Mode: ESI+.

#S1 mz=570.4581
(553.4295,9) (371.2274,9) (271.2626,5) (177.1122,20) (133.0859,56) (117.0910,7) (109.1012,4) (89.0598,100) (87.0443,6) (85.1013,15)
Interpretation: Level 3: related to the [M+NH4]+ ion of Polidocanol, CCCCCCCCCCCCOCCOCCOCCOCCOCCOCCOCCOCCOCCO, with -CH2O (-30.0106 Da). Formula C29H60O9, [M+NH4]+. The formula is firmer than the structure. It comes off at 11.1 min.
Assigned peaks: 553.4295: C29H61O9+ (NH3 lost); 371.2274: C16H35O9+; 271.2626: C17H35O2+; 177.1122: C8H17O4+; 133.0859: C6H13O3+; 117.0910: C6H13O2+; 89.0598: C4H9O2+; 87.0443: C4H7O2+; 85.1013: C6H13+

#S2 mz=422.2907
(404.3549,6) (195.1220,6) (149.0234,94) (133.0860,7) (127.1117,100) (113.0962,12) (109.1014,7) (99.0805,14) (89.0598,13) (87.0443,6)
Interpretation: Ion formula C24H40NO5+; adduct and structure open. It comes off at 11.1 min.
Assigned peaks: 195.1220: C8H19O5+; 149.0234: C8H5O3+; 127.1117: C8H15O+; 113.0962: C7H13O+; 109.1014: C8H13+; 99.0805: C6H11O+; 87.0443: C4H7O2+

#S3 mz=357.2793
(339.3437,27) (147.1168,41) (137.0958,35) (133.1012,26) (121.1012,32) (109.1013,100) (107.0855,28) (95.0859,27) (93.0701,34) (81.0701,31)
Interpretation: Likely formula C24H36O2 ([M+H]+, ion C24H37O2+). It comes off at 11.1 min.
Assigned peaks: 147.1168: C11H15+; 137.0958: C9H13O+; 133.1012: C10H13+; 121.1012: C9H13+; 109.1013: C8H13+; 107.0855: C8H11+; 95.0859: C7H11+; 93.0701: C7H9+; 81.0701: C6H9+

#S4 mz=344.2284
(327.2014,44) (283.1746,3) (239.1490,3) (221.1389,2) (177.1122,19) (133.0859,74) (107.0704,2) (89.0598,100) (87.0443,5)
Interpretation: [M+NH4]+ of C14H30O8: heptaethylene glycol, OCCOCCOCCOCCOCCOCCOCCO, or an isomer much like it. Likely class: Organooxygen compounds. It comes off at 11.2 min.
Chance of each structure for C14H30O8 [M+NH4]+: 0.48 heptaethylene glycol, OCCOCCOCCOCCOCCOCCOCCO; 0.52 other
Assigned peaks: 327.2014: C14H31O8+ (NH3 lost); 177.1122: C8H17O4+; 133.0859: C6H13O3+; 89.0598: C4H9O2+; 87.0443: C4H7O2+

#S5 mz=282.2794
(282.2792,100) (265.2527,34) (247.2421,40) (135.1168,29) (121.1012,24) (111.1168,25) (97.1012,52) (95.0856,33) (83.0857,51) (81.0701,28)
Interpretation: Ion formula C18H36NO+; adduct and structure open. Likely class: Fatty Acyls. It comes off at 11.2 min.
Assigned peaks: 282.2792: C18H36NO+ (precursor); 265.2527: C18H33O+ (NH3 lost); 247.2421: C18H31+ (H2O + NH3 lost); 135.1168: C10H15+; 121.1012: C9H13+; 111.1168: C8H15+; 97.1012: C7H13+; 95.0856: C7H11+; 83.0857: C6H11+; 81.0701: C6H9+

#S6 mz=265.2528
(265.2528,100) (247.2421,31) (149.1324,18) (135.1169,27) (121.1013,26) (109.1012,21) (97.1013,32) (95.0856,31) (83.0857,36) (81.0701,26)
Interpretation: Ion formula C18H33O+; adduct and structure open. Likely class: Fatty Acyls. It comes off at 11.2 min.
Assigned peaks: 265.2528: C18H33O+ (precursor); 247.2421: C18H31+ (H2O lost); 149.1324: C11H17+; 135.1169: C10H15+; 121.1013: C9H13+; 109.1012: C8H13+; 97.1013: C7H13+; 95.0856: C7H11+; 83.0857: C6H11+; 81.0701: C6H9+

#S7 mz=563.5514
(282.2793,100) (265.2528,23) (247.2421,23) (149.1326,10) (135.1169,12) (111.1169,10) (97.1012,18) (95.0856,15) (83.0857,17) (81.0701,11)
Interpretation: Ion formula C36H71N2O2+; adduct and structure open. Likely class: Fatty Acyls. It comes off at 11.3 min.
Assigned peaks: 282.2793: C18H36NO+; 265.2528: C18H33O+; 247.2421: C18H31+; 149.1326: C11H17+; 135.1169: C10H15+; 111.1169: C8H15+; 97.1012: C7H13+; 95.0856: C7H11+; 83.0857: C6H11+; 81.0701: C6H9+

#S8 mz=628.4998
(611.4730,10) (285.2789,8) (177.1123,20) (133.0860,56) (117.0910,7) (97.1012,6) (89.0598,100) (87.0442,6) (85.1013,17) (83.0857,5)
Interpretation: Level 3: related to the [M+NH4]+ ion of Polidocanol, CCCCCCCCCCCCOCCOCCOCCOCCOCCOCCOCCOCCOCCO, with +C2H4 (+28.0313 Da). That gives C32H66O10 ([M+NH4]+). Reads as C2H4 more (chain two carbons longer, or two methyls). It comes off at 11.3 min.
Assigned peaks: 611.4730: C32H67O10+ (NH3 lost); 285.2789: C18H37O2+; 177.1123: C8H17O4+; 133.0860: C6H13O3+; 117.0910: C6H13O2+; 97.1012: C7H13+; 89.0598: C4H9O2+; 87.0442: C4H7O2+; 85.1013: C6H13+; 83.0857: C6H11+

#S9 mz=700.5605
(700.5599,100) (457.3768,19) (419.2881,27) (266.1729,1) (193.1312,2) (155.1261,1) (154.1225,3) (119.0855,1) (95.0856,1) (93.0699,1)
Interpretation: No annotation. It comes off at 11.3 min.

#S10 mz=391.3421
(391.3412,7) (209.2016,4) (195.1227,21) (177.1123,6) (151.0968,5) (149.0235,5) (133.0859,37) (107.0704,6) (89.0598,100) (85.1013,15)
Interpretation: Ion formula C22H47O5+; adduct and structure open. Likely class: Organooxygen compounds. It comes off at 11.4 min.
Assigned peaks: 391.3412: C22H47O5+ (precursor); 195.1227: C8H19O5+; 151.0968: C6H15O4+; 107.0704: C4H11O3+; 85.1013: C6H13+

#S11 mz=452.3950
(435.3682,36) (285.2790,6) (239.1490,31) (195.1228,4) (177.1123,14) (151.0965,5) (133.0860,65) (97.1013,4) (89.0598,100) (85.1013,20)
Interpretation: Likely formula C24H50O6 ([M+NH4]+, ion C24H54NO6+). Likely class: Organooxygen compounds. It comes off at 11.4 min.
Chance of each structure for C24H50O6 [M+NH4]+: 0.54 CCCCCCCCCCCCCCOCCOCCOCCOCCOCCO; 0.46 other
Assigned peaks: 435.3682: C24H51O6+ (NH3 lost); 239.1490: C10H23O6+; 151.0965: C6H15O4+; 97.1013: C7H13+; 85.1013: C6H13+

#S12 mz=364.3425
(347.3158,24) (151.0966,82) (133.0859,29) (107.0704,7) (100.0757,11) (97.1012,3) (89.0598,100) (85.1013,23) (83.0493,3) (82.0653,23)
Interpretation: Ion formula C20H46NO4+; adduct and structure open. Likely class: Organooxygen compounds. It comes off at 11.4 min.
Assigned peaks: 347.3158: C20H43O4+ (NH3 lost); 151.0966: C6H15O4+; 107.0704: C4H11O3+; 85.1013: C6H13+

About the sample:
Acquired on: Q Exactive
Run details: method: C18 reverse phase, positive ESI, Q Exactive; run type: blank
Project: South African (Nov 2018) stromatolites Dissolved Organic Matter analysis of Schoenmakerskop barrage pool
